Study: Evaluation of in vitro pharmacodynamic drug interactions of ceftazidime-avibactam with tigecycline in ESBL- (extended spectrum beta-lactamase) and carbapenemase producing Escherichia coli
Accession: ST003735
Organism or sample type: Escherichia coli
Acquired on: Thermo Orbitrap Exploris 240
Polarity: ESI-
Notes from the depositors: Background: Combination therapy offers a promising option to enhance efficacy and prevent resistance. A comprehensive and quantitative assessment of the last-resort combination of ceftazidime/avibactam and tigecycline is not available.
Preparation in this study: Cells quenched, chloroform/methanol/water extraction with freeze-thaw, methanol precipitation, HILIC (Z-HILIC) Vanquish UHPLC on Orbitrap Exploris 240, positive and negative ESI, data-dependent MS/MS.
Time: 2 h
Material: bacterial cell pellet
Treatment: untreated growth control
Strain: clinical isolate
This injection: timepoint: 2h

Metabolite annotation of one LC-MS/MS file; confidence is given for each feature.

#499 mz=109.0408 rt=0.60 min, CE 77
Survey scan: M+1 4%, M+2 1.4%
40.019 6 C2H2N- loss of C3H3NO
41.999 7 CNO- loss of C4H5N
50.004 15 C3N- loss of C2H5NO
58.030 14
65.015 5 C3HN2- loss of C2H4O
67.030 91 C3H3N2- loss of C2H2O
68.015 8 C3H2NO- loss of C2H3N
82.030 32 C4H4NO- loss of HCN
109.041 100 precursor
Which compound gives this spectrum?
C5H5N2O-; most likely C5H6N2O as [M-H]-. No structure assigned. Estimated probability 0.99.
Chance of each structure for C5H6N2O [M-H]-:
N-[(Z)-2-cyanoethenyl]acetamide, CC(=O)NC=CC#N (31%)
N-(1-cyanoethenyl)acetamide, C=C(C#N)NC(C)=O (8%)
other (61%)

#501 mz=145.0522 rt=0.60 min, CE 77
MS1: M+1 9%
50.004 17 C3N- loss of C4H5N3
61.923 14
65.015 27 C3HN2- loss of C4H4N2
77.014 18 C4HN2- loss of C3H4N2
87.003 12
118.041 100 C6H4N3- loss of HCN
145.051 24 precursor
Which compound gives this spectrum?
C7H5N4-; most likely C7H6N4 as [M-H]-. No structure assigned. Estimated probability 0.97.

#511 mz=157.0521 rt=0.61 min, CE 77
59.014 77
65.015 31 C3HN2- loss of C5H4N2
91.030 15 C5H3N2- loss of C3H2N2
115.030 30
116.026 16
130.041 100 C7H4N3- loss of HCN
157.052 76 precursor
Which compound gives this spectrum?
C8H5N4-; most likely C8H6N4 as [M-H]-. No structure assigned. Estimated probability 0.93.
Chance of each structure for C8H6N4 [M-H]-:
[3-(cyanoamino)phenyl]cyanamide, N#CNc1cccc(NC#N)c1 (5%)
[2-(cyanoamino)phenyl]cyanamide, N#CNc1ccccc1NC#N (5%)
quinoxaline-2,3-diimine, N=C1N=c2ccccc2=NC1=N (5%)
[4-(cyanoamino)phenyl]cyanamide, N#CNc1ccc(NC#N)cc1 (4%)
other (81%)

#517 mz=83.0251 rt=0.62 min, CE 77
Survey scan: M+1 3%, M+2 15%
40.007 9
40.019 8 C2H2N- loss of HNCO
41.015 38
41.999 10 CNO- loss of C2H3N
50.956 3
68.002 6 C2N2O-•
83.025 100 precursor
Which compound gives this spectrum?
The ion is C3H3N2O-. Estimated probability 1.00.

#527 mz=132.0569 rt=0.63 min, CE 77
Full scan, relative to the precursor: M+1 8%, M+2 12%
65.015 13 C3HN2- loss of C4H5N
67.030 35 C3H3N2- loss of C4H3N
81.046 8
91.030 60 C5H3N2- loss of C2H3N
105.046 21 C6H5N2- loss of HCN
124.162 7
132.057 100 precursor
Identity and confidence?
The ion is C7H6N3-. Estimated probability 1.00.

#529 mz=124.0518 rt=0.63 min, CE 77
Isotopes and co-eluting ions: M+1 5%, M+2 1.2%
41.015 100
65.015 18 C3HN2- loss of C2H5NO
82.030 33 C4H4NO- loss of CH2N2
82.041 56 C3H4N3- loss of C2H2O
124.052 40 precursor
What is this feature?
The ion is C5H6N3O-. Estimated probability 1.00.

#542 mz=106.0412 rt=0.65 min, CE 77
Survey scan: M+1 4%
41.015 39
64.007 1
64.019 5 C4H2N- loss of CH2N2
65.015 7 C3HN2- loss of C2H3N
106.041 100 precursor
Annotation?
C5H4N3-; most likely C5H5N3 as [M-H]-. No structure assigned. Estimated probability 0.90.
Chance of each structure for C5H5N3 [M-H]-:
5-ethynyl-1H-imidazol-2-amine, C#Cc1cnc(N)[nH]1 (6%)
CC(CC#N)=NC#N (in silico) (4%)
other (90%)

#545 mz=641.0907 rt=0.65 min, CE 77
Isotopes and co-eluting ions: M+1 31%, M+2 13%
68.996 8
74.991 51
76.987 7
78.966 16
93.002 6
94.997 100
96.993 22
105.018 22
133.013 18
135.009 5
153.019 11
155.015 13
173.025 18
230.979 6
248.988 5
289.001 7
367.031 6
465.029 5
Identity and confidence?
No confident match or formula.
